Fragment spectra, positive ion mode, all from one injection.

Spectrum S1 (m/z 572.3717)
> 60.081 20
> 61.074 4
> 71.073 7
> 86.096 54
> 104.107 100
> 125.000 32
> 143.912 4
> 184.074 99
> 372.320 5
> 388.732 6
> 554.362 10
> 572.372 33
Main product ions: 184.074 C5H15NO4P+, 104.107 C5H14NO+, 86.096 C5H12N+. Level 3: LPC 22:4 | C30H54NO7P | [M+H]+. Double-bond position and branching are not determined. tR 7.8 min.

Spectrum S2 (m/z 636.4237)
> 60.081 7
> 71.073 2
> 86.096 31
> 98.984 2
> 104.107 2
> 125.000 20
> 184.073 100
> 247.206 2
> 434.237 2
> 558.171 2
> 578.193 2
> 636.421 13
Main product ions: 184.073 C5H15NO4P+, 125.000 C2H6O4P+, 86.096 C5H12N+, 60.081 C3H10N+. Composition C32H63NO9P+; not identified further. Likely class: Glycerophospholipids. tR 8.2 min.

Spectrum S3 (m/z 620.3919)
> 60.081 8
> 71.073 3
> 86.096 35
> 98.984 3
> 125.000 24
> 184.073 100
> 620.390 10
Fragment formulas: 184.073 C5H15NO4P+, 125.000 C2H6O4P+, 86.096 C5H12N+, 60.081 C3H10N+. Composition C31H59NO9P+; not identified further. Likely class: Glycerophospholipids. tR 8.0 min.

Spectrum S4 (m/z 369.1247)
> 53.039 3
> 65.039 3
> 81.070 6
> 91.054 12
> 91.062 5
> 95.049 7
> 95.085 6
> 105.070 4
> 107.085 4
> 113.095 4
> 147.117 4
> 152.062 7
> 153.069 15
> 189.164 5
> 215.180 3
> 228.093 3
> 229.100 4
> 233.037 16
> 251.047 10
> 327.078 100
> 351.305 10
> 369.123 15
Fragment formulas: 327.078 C18H16O4P+, 233.037 C12H10O3P+, 153.069 C12H9+, 91.054 C7H7+. C21H22O4P+; most likely C21H21O4P as [M+H]+. No structure assigned. tR 7.9 min.
Possible structures for C21H21O4P [M+H]+ (probability): 2-Isopropylphenyl diphenyl phosphate, CC(C)c1ccccc1OP(=O)(Oc1ccccc1)Oc1ccccc1 0.22; diphenyl (4-propan-2-ylphenyl) phosphate, CC(C)c1ccc(OP(=O)(Oc2ccccc2)Oc2ccccc2)cc1 0.13; not listed 0.65

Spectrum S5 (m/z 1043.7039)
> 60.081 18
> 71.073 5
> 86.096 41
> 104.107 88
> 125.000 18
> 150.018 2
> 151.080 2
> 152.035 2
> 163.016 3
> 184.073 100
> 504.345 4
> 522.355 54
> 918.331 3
Composition C52H105N2O14P2+; not identified further. Likely class: Glycerophospholipids. tR 7.7 min.

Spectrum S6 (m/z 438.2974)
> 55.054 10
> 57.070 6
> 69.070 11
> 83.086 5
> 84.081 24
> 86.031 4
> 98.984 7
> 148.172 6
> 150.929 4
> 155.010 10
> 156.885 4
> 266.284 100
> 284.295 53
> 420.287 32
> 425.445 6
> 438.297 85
Fragment formulas: 284.295 C18H38NO+, 266.284 C18H36N+. Level 3: C21H44NO6P | [M+H]+ | LPE O-16:1 or isomer. Double-bond position and branching are not determined. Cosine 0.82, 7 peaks. tR 7.7 min.

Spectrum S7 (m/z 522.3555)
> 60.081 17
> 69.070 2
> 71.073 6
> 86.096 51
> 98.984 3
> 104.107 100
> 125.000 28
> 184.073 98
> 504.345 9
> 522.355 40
Main product ions: 184.073 C5H15NO4P+, 125.000 C2H6O4P+, 104.107 C5H14NO+, 86.096 C5H12N+. Lipid: LPC 18:1 (C26H52NO7P, [M+H]+). tR 7.7 min.

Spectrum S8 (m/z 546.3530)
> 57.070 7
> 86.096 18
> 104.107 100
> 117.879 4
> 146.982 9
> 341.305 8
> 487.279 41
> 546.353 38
Losses: C3H9N (trimethylamine) to 487.279. Marker ions: 104.107 choline. LPC 18:0, C26H54NO7P, [M+Na]+ (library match). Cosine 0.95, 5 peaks. tR 8.2 min.

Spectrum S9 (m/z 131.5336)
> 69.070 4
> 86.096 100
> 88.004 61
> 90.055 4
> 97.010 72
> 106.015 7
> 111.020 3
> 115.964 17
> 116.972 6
No annotation. tR 8.0 min.

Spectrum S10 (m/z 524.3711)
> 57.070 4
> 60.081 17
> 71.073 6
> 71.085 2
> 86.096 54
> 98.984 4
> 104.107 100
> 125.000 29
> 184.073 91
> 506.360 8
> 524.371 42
Assigned ions: 184.073 C5H15NO4P+, 125.000 C2H6O4P+, 104.107 C5H14NO+, 86.096 C5H12N+. [M+H]+ of LPC 18:0, C26H54NO7P (rule-based lipid annotation). tR 8.2 min.

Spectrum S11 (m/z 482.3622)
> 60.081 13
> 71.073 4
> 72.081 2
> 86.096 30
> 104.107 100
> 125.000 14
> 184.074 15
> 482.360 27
Main product ions: 184.074 C5H15NO4P+, 104.107 C5H14NO+, 86.096 C5H12N+. C24H52NO6P, seen as [M+H]+: LPC O-16:0. The spectrum gives chain length, not branching or attachment site. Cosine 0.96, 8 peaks. tR 7.8 min.

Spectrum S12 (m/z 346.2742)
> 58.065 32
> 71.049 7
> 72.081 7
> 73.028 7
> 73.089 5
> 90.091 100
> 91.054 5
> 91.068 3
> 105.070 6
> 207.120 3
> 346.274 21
Assigned ions: 90.091 C4H12NO+, 73.028 C3H5O2+, 72.081 C4H10N+, 58.065 C3H8N+. Formula C22H35NO2 ([M+H]+), rings plus double bonds: 6. No structure assigned. tR 8.1 min.

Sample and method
Sample origin: Mus musculus
Acquired on: Q Exactive
Study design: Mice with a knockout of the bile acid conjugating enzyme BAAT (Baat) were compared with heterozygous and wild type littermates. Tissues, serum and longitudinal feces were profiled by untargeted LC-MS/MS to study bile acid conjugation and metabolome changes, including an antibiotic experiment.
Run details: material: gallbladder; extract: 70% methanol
Study: BAAT knockout mouse metabolome
